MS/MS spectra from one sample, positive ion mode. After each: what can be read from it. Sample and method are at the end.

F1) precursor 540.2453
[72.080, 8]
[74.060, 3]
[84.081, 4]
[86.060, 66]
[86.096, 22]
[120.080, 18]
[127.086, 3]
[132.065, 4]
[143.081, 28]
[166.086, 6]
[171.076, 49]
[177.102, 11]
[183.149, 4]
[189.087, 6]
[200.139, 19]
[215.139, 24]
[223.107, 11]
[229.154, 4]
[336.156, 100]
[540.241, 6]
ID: Ion C27H34N5O7+, likely [M+H]+ of C27H33N5O7; structure open. Likely class: Polypeptides. Confidence 0.98. Eluted at 274 s.
Peak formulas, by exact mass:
72.080 C4H10N+
86.060 C4H8NO+
86.096 C5H12N+
120.080 C8H10N+
143.081 C6H11N2O2+
166.086 C9H12NO2+
171.076 C7H11N2O3+
177.102 C10H13N2O+
189.087 C7H13N2O4+
200.139 C9H18N3O2+
215.139 C10H19N2O3+
223.107 C11H15N2O3+
336.156 C16H22N3O5+
540.241 precursor

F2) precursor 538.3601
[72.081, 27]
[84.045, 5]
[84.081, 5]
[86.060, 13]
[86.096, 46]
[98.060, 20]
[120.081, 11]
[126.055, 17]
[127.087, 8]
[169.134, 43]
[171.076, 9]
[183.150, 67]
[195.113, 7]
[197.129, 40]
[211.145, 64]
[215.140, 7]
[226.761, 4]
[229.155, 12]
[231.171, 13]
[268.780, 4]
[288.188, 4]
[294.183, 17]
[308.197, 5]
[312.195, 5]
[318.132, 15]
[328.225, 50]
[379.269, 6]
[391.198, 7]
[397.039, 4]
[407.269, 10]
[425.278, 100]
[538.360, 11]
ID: Ion C27H48N5O6+, likely [M+H]+ of C27H47N5O6; structure open. Likely class: Polypeptides. Confidence 0.98. Eluted at 279 s.
Peak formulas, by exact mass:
72.081 C4H10N+
84.045 C4H6NO+
84.081 C5H10N+
86.060 C4H8NO+
86.096 C5H12N+
98.060 C5H8NO+
120.081 C8H10N+
126.055 C6H8NO2+
127.087 C6H11N2O+
169.134 C9H17N2O+
171.076 C7H11N2O3+
183.150 C10H19N2O+
195.113 C10H15N2O2+
197.129 C10H17N2O2+
211.145 C11H19N2O2+
215.140 C10H19N2O3+
229.155 C11H21N2O3+
231.171 C11H23N2O3+
308.197 C16H26N3O3+
379.269 C20H35N4O3+
407.269 C26H35N2O2+
538.360 precursor

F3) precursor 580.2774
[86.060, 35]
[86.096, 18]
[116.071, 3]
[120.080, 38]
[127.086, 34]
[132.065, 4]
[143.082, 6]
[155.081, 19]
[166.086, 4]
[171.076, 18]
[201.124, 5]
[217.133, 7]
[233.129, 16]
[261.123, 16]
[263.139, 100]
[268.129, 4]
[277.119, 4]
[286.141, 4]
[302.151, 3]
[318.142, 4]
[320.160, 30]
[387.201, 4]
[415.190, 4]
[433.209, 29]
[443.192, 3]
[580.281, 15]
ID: Ion C30H38N5O7+, likely [M+H]+ of C30H37N5O7; structure open. Likely class: Carboxylic acids and derivatives. Confidence 1.00. Eluted at 277 s.
Chance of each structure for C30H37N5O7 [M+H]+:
0.20 NC(Cc1ccccc1)C(=O)N1CC(O)CC1C(=O)NCC(=O)N1CCCC1C(=O)NC(Cc1ccccc1)C(=O)O (in silico)
0.03 NC(Cc1ccccc1)C(=O)N1CCC(O)C1C(=O)NCC(=O)N1CCCC1C(=O)NC(Cc1ccccc1)C(=O)O (in silico)
0.77 not listed
Peak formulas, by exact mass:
86.060 C4H8NO+
86.096 C5H12N+
120.080 C8H10N+
127.086 C6H11N2O+
143.082 C6H11N2O2+
155.081 C7H11N2O2+
171.076 C7H11N2O3+
201.124 C9H17N2O3+
217.133 C13H17N2O+
233.129 C13H17N2O2+
261.123 C14H17N2O3+
263.139 C14H19N2O3+
277.119 C14H17N2O4+
286.141 C12H20N3O5+
320.160 C16H22N3O4+
415.190 C27H27O4+
433.209 C21H29N4O6+
580.281 precursor

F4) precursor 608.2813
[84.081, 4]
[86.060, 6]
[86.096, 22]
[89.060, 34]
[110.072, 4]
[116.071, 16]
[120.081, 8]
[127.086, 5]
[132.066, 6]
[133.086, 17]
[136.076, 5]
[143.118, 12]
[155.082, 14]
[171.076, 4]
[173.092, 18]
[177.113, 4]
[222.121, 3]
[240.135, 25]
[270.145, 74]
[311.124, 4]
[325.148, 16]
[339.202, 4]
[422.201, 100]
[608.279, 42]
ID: Ion C28H39N7NaO7+, likely [M+Na]+ of C28H39N7O7; structure open. Likely class: Polypeptides. Another ion of the same compound would help confirm this. Confidence 0.91. Eluted at 259 s.
Peak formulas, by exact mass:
84.081 C5H10N+
86.060 C4H8NO+
86.096 C5H12N+
116.071 C5H10NO2+
120.081 C8H10N+
127.086 C6H11N2O+
132.066 C5H10NO3+
136.076 C8H10NO+
143.118 C7H15N2O+
155.082 C7H11N2O2+
173.092 C7H13N2O3+
240.135 C11H18N3O3+
270.145 C12H20N3O4+
325.148 C12H22N4NaO5+
422.201 C17H29N5NaO6+
608.279 precursor

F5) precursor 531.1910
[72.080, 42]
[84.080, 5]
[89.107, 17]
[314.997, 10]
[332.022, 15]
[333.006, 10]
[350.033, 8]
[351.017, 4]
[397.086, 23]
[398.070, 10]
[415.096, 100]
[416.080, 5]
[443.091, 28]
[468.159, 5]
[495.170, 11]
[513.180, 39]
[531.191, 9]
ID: The ion is best explained as C23H25F2N8O5+. Eluted at 266 s.
Peak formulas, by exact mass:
72.080 C4H10N+
84.080 C5H10N+
89.107 C4H13N2+
350.033 C13H6F2N5O5+
397.086 C18H11F2N6O3+
398.070 C18H10F2N5O4+
415.096 C18H13F2N6O4+
416.080 C18H12F2N5O5+
443.091 C19H13F2N6O5+ (loss of C4H12N2)
468.159 C22H20F2N7O3+ (loss of CH5NO2)
495.170 C23H21F2N8O3+ (loss of 2 H2O)
513.180 C23H23F2N8O4+ (loss of H2O)
531.191 precursor

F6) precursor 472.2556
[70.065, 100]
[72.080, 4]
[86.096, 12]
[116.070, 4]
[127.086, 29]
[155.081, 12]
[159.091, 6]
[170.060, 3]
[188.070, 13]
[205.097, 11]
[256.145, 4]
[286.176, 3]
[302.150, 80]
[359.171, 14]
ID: Ion C24H34N5O5+, likely [M+H]+ of C24H33N5O5; structure open. Likely class: Polypeptides. Confidence 1.00. Eluted at 271 s.
Chance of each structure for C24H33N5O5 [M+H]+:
0.17 CC(C)CC(N)C(=O)NCC(=O)N1CCCC1C(=O)NC(Cc1c[nH]c2ccccc12)C(=O)O (in silico)
0.03 CCC(C)C(N)C(=O)NCC(=O)N1CCCC1C(=O)NC(Cc1c[nH]c2ccccc12)C(=O)O (in silico)
0.80 not listed
Peak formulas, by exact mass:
70.065 C4H8N+
72.080 C4H10N+
86.096 C5H12N+
127.086 C6H11N2O+
155.081 C7H11N2O2+
159.091 C10H11N2+
188.070 C11H10NO2+
205.097 C11H13N2O2+
256.145 C15H18N3O+
302.150 C16H20N3O3+
359.171 C18H23N4O4+

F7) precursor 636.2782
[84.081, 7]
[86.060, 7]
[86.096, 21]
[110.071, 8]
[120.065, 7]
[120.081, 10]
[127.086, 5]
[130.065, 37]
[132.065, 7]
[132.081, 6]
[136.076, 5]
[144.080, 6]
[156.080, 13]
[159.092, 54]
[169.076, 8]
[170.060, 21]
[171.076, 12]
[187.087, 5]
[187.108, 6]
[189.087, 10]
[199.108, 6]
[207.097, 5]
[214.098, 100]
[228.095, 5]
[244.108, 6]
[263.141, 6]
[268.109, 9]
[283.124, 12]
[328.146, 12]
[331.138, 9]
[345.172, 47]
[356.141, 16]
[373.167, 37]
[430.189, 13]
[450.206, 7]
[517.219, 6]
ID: Ion C31H38N7O8+, likely [M+H]+ of C31H37N7O8; structure open. Likely class: Polypeptides. Confidence 0.98. Eluted at 259 s.
Chance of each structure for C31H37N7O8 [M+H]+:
0.19 CC(O)C(NC(=O)C(CO)NC(=O)CNC(=O)C(Cc1c[nH]c2ccccc12)NC(=O)C(N)Cc1c[nH]c2ccccc12)C(=O)O (in silico)
0.81 not listed
Peak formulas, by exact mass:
84.081 C5H10N+
86.060 C4H8NO+
86.096 C5H12N+
110.071 C5H8N3+
120.065 C4H10NO3+
120.081 C8H10N+
127.086 C6H11N2O+
130.065 C9H8N+
132.065 C5H10NO3+
132.081 C9H10N+
136.076 C8H10NO+
144.080 C10H10N+
159.092 C10H11N2+
169.076 C11H9N2+
170.060 C11H8NO+
171.076 C7H11N2O3+
187.087 C11H11N2O+
187.108 C8H15N2O3+
189.087 C7H13N2O4+
199.108 C9H15N2O3+
207.097 C7H15N2O5+
214.098 C12H12N3O+
244.108 C13H14N3O2+
268.109 C15H14N3O2+
283.124 C8H19N4O7+
331.138 C15H23O8+
373.167 C22H21N4O2+
430.189 C26H26N2O4+•
517.219 C27H29N6O5+

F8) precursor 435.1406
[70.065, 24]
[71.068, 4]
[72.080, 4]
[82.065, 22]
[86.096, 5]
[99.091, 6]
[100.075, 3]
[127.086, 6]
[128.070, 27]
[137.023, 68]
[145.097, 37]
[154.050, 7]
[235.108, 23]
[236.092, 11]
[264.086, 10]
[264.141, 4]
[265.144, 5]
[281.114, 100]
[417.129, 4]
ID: Ion C20H23N2O9+, likely [M+H]+ of C20H22N2O9; structure open. Confidence 1.00. Eluted at 265 s.
Peak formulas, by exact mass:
70.065 C4H8N+
72.080 C4H10N+
82.065 C5H8N+
86.096 C5H12N+
99.091 C5H11N2+
127.086 C6H11N2O+
128.070 C6H10NO2+
137.023 C7H5O3+
145.097 C6H13N2O2+
154.050 C7H8NO3+
235.108 C12H15N2O3+
236.092 C12H14NO4+
264.086 C13H14NO5+
281.114 C13H17N2O5+

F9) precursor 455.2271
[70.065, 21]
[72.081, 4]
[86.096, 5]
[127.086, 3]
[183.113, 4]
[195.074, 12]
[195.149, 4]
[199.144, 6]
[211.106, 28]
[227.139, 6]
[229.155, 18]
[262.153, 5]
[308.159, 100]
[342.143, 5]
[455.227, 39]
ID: Ion C22H32N4NaO5+, likely [M+Na]+ of C22H32N4O5; structure open. Likely class: Polypeptides. Confidence 0.90. Eluted at 268 s.
Chance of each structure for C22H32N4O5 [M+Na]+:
0.21 CC(NC(=O)C(N)C(C)C)C(=O)N1CCCC1C(=O)NC(Cc1ccccc1)C(=O)O (in silico)
0.79 not listed
Peak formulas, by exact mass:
70.065 C4H8N+
72.081 C4H10N+
86.096 C5H12N+
195.074 C7H12N2NaO3+
199.144 C10H19N2O2+
211.106 C8H16N2NaO3+
227.139 C11H19N2O3+
229.155 C11H21N2O3+
262.153 C12H21N3NaO2+
308.159 C13H23N3NaO4+
342.143 C16H21N3NaO4+
455.227 precursor

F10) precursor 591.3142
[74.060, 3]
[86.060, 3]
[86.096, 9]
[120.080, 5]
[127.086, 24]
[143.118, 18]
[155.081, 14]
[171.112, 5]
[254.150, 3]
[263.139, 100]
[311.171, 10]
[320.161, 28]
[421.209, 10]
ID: Ion C28H43N6O8+, likely [M+H]+ of C28H42N6O8; structure open. Likely class: Polypeptides. Confidence 0.97. Eluted at 275 s.
Peak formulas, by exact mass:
86.096 C5H12N+
120.080 C8H10N+
127.086 C6H11N2O+
143.118 C7H15N2O+
155.081 C7H11N2O2+
171.112 C8H15N2O2+
263.139 C14H19N2O3+
320.161 C16H22N3O4+
421.209 C20H29N4O6+

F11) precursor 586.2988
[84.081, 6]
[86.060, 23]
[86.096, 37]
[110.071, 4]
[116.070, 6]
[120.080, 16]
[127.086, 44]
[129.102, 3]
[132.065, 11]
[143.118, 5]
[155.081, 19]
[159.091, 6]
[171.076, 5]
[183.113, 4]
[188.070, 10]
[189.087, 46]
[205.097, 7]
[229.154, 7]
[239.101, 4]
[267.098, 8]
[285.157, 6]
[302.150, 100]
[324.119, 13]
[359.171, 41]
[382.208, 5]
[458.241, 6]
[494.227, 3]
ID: Ion C28H40N7O7+, likely [M+H]+ of C28H39N7O7; structure open. Likely class: Polypeptides. Confidence 0.94. Eluted at 260 s.
Peak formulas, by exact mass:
84.081 C5H10N+
86.060 C4H8NO+
86.096 C5H12N+
116.070 C5H10NO2+
120.080 C8H10N+
127.086 C6H11N2O+
132.065 C5H10NO3+
143.118 C7H15N2O+
155.081 C7H11N2O2+
159.091 C10H11N2+
171.076 C7H11N2O3+
183.113 C9H15N2O2+
188.070 C11H10NO2+
189.087 C7H13N2O4+
205.097 C11H13N2O2+
229.154 C11H21N2O3+
302.150 C16H20N3O3+
359.171 C18H23N4O4+
382.208 C17H28N5O5+
458.241 C23H32N5O5+

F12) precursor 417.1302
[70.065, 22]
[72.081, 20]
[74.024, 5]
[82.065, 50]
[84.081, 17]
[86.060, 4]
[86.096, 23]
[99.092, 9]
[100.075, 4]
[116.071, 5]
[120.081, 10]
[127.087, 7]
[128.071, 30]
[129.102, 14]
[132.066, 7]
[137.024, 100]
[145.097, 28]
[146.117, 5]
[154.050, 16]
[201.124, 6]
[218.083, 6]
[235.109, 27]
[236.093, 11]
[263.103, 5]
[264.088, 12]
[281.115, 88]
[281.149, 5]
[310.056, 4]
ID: Ion formula C20H21N2O8+; adduct and structure open. Another ion of the same compound would help confirm this. Confidence 0.97. Eluted at 265 s.
Peak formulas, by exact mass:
70.065 C4H8N+
72.081 C4H10N+
74.024 C2H4NO2+
82.065 C5H8N+
84.081 C5H10N+
86.096 C5H12N+
99.092 C5H11N2+
116.071 C5H10NO2+
120.081 C8H10N+
127.087 C6H11N2O+
128.071 C6H10NO2+
129.102 C6H13N2O+
132.066 C5H10NO3+
137.024 C7H5O3+
145.097 C6H13N2O2+
154.050 C7H8NO3+
235.109 C12H15N2O3+
263.103 C13H15N2O4+

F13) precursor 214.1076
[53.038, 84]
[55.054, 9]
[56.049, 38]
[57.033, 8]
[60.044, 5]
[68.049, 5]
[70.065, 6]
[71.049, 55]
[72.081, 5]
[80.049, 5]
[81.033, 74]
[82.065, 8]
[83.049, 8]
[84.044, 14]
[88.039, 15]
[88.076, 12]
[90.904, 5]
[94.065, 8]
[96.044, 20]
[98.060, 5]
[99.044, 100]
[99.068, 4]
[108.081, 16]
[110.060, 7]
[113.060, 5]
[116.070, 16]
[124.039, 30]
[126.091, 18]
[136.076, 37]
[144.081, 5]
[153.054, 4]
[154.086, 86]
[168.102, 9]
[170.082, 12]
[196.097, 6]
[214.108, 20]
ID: Ion formula C10H16NO4+; adduct and structure open. Confidence 1.00. Eluted at 273 s.
Peak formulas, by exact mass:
53.038 C4H5+
55.054 C4H7+
56.049 C3H6N+
57.033 C3H5O+
60.044 C2H6NO+
68.049 C4H6N+
70.065 C4H8N+
71.049 C4H7O+
72.081 C4H10N+
80.049 C5H6N+
81.033 C5H5O+
82.065 C5H8N+
83.049 C5H7O+
84.044 C4H6NO+
88.039 C3H6NO2+
88.076 C4H10NO+
94.065 C6H8N+
96.044 C5H6NO+
98.060 C5H8NO+
99.044 C5H7O2+
108.081 C7H10N+
110.060 C6H8NO+
113.060 C6H9O2+
116.070 C5H10NO2+ (loss of C5H6O2)
124.039 C6H6NO2+ (loss of C4H10O2)
126.091 C7H12NO+ (loss of C3H4O3)
136.076 C8H10NO+ (loss of C2H6O3)
153.054 C8H9O3+ (loss of C2H7NO)
154.086 C8H12NO2+ (loss of C2H4O2)
168.102 C9H14NO2+ (loss of CH2O2)
170.082 C8H12NO3+ (loss of C2H4O)
196.097 C10H14NO3+ (loss of H2O)
214.108 precursor

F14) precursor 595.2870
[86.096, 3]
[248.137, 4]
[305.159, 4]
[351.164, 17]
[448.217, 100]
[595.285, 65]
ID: Ion C28H40N6NaO7+, likely [M+Na]+ of C28H40N6O7; structure open. Likely class: Polypeptides. Confidence 0.99. Eluted at 261 s.
Chance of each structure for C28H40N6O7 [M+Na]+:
0.20 CC(C)C(NC(=O)C1CCCN1C(=O)CN)C(=O)NCC(=O)N1CCCC1C(=O)NC(Cc1ccccc1)C(=O)O (in silico)
0.80 not listed
Peak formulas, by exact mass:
248.137 C11H19N3NaO2+
351.164 C14H24N4NaO5+
448.217 C19H31N5NaO6+
595.285 precursor

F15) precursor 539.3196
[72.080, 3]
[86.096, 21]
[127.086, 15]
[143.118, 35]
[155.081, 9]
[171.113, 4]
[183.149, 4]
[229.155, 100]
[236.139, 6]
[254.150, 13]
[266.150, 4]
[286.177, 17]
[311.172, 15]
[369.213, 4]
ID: Ion C25H43N6O7+, likely [M+H]+ of C25H42N6O7; structure open. Confidence 0.98. Eluted at 265 s.
Peak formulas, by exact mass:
86.096 C5H12N+
127.086 C6H11N2O+
143.118 C7H15N2O+
155.081 C7H11N2O2+
171.113 C8H15N2O2+
183.149 C10H19N2O+
229.155 C11H21N2O3+
236.139 C12H18N3O2+
254.150 C12H20N3O3+
266.150 C13H20N3O3+
286.177 C13H24N3O4+
311.172 C14H23N4O4+

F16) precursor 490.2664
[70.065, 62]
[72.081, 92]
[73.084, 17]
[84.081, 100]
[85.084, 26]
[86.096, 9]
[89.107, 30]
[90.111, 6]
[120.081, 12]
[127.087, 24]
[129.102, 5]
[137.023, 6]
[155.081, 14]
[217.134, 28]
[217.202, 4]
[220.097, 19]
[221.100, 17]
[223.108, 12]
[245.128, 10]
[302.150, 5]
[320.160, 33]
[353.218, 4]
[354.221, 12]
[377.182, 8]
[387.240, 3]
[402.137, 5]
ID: Ion C24H36N5O6+, likely [M+H]+ of C24H35N5O6; structure open. Likely class: Polypeptides. Confidence 1.00. Eluted at 262 s.
Peak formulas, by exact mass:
70.065 C4H8N+
72.081 C4H10N+
84.081 C5H10N+
86.096 C5H12N+
89.107 C4H13N2+
120.081 C8H10N+
127.087 C6H11N2O+
129.102 C6H13N2O+
137.023 C7H5O3+
155.081 C7H11N2O2+
217.134 C13H17N2O+
217.202 C10H25N4O+
220.097 C12H14NO3+
223.108 C11H15N2O3+
245.128 C14H17N2O2+
302.150 C16H20N3O3+
320.160 C16H22N3O4+
377.182 C18H25N4O5+

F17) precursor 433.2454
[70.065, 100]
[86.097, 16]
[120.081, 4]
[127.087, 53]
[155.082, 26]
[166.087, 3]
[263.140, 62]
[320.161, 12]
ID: Ion C22H33N4O5+, likely [M+H]+ of C22H32N4O5; structure open. Likely class: Polypeptides. Confidence 0.99. Eluted at 268 s.
Peak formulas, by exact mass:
70.065 C4H8N+
86.097 C5H12N+
120.081 C8H10N+
127.087 C6H11N2O+
155.082 C7H11N2O2+
263.140 C14H19N2O3+
320.161 C16H22N3O4+

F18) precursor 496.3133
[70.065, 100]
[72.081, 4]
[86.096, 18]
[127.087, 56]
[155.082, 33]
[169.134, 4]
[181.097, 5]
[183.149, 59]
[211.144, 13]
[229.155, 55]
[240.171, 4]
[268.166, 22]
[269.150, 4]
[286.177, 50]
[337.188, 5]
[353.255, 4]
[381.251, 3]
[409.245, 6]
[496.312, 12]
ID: Ion C24H42N5O6+, likely [M+H]+ of C24H41N5O6; structure open. Likely class: Polypeptides. Confidence 0.99. Eluted at 260 s.
Peak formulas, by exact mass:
70.065 C4H8N+
86.096 C5H12N+
127.087 C6H11N2O+
155.082 C7H11N2O2+
169.134 C9H17N2O+
181.097 C9H13N2O2+
183.149 C10H19N2O+
211.144 C11H19N2O2+
229.155 C11H21N2O3+
268.166 C13H22N3O3+
286.177 C13H24N3O4+
337.188 C16H25N4O4+
353.255 C18H33N4O3+
409.245 C20H33N4O5+ (loss of C4H9NO)
496.312 precursor

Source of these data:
Source: Burkholderia
Acquired on: Orbitrap ID-X
Preparation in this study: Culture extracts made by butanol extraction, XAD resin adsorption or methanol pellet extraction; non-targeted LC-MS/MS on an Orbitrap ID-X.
Sample metadata: medium: 2S4G; extract: methanol pellet extraction; method: Orbitrap ID-X LC-MS/MS
Title: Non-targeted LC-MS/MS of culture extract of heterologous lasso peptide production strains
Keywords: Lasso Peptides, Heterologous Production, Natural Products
